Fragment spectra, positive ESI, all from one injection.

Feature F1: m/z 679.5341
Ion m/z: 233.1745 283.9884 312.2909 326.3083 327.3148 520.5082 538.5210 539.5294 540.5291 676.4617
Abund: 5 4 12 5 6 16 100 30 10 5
assignment: [C12H25O4+] - [C19H38NO2+] - - [C34H66NO2+] [C34H68NO3+] - - -
What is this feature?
[M+H]+ of PE-Cer 34:0;O3, C36H75N2O7P. Retention 760 s.

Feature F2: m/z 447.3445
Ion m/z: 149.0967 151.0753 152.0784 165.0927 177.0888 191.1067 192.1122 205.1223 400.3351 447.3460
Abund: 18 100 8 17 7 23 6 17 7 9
assignment: [C10H13O+] [C9H11O2+] - - - [C12H15O2+] - [C13H17O2+] - [C28H47O4+ (precursor)]
What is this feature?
Likely formula C28H46O4 ([M+H]+, ion C28H47O4+). Retention 718 s.
Possible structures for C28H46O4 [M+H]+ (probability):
- 0.53 13'-Carboxy-gamma-tocopherol, Cc1c(O)cc2c(c1C)OC(C)(CCCC(C)CCCC(C)CCCC(C)C(=O)O)CC2
- 0.11 CC1=C(C)C(=O)C(CCC(C)CCCC(C)CCCC(C)CCCC(C)C(=O)O)=CC1=O
- 0.03 COc1cc(C)c2c(c1)CCC(C)(CCCC(C)CCCC(C)CCCC(C)C(=O)O)O2
- 0.33 not listed

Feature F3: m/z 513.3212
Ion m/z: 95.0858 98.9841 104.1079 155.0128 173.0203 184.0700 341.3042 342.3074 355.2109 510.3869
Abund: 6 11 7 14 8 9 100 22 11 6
assignment: [C7H11+] [H4O4P+] - - [C3H10O6P+] - [C21H41O3+] - - -
Identity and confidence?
[M+H]+ of LPG 18:0, C24H49O9P. Retention 561 s.

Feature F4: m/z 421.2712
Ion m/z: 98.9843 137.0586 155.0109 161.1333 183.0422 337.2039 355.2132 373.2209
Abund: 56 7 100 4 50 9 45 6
assignment: [H4O4P+] - [C3H8O5P+] [C12H17+] [C5H12O5P+] - - -
Annotation?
The ion is C21H42O6P+. This ion alone may not settle the call. Retention 567 s.

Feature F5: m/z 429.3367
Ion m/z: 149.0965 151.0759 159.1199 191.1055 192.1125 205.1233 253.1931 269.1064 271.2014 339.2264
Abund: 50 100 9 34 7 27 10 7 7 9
assignment: [C10H13O+] [C9H11O2+] - - - [C13H17O2+] - - - -
Best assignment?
The ion is C28H45O3+. Retention 541 s.

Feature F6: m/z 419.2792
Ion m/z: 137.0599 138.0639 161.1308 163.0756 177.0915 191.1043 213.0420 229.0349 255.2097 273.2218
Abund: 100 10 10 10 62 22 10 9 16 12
assignment: [C8H9O2+] - - [C10H11O2+] [C11H13O2+] - - - [C19H27+] [C19H29O+]
What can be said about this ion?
The ion is C25H39O5+. Retention 728 s.

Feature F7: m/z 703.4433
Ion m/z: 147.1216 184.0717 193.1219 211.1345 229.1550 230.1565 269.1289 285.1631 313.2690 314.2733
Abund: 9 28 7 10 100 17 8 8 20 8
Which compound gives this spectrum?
No confident match or formula. Retention 607 s.

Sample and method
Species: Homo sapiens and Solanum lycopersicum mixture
Mass spectrometer: maXis
Preparation in this study: Extraction in 70/30 MeOH/water, Oasis HLB SPE, resuspension with amitriptyline internal standard. UHPLC on Kinetex C18 or C18 polar columns, Maxis II qTOF, positive mode, triplicate injections.
Extract: 70/30 methanol/water, SPE Oasis HLB
Serum percent: 0
Material: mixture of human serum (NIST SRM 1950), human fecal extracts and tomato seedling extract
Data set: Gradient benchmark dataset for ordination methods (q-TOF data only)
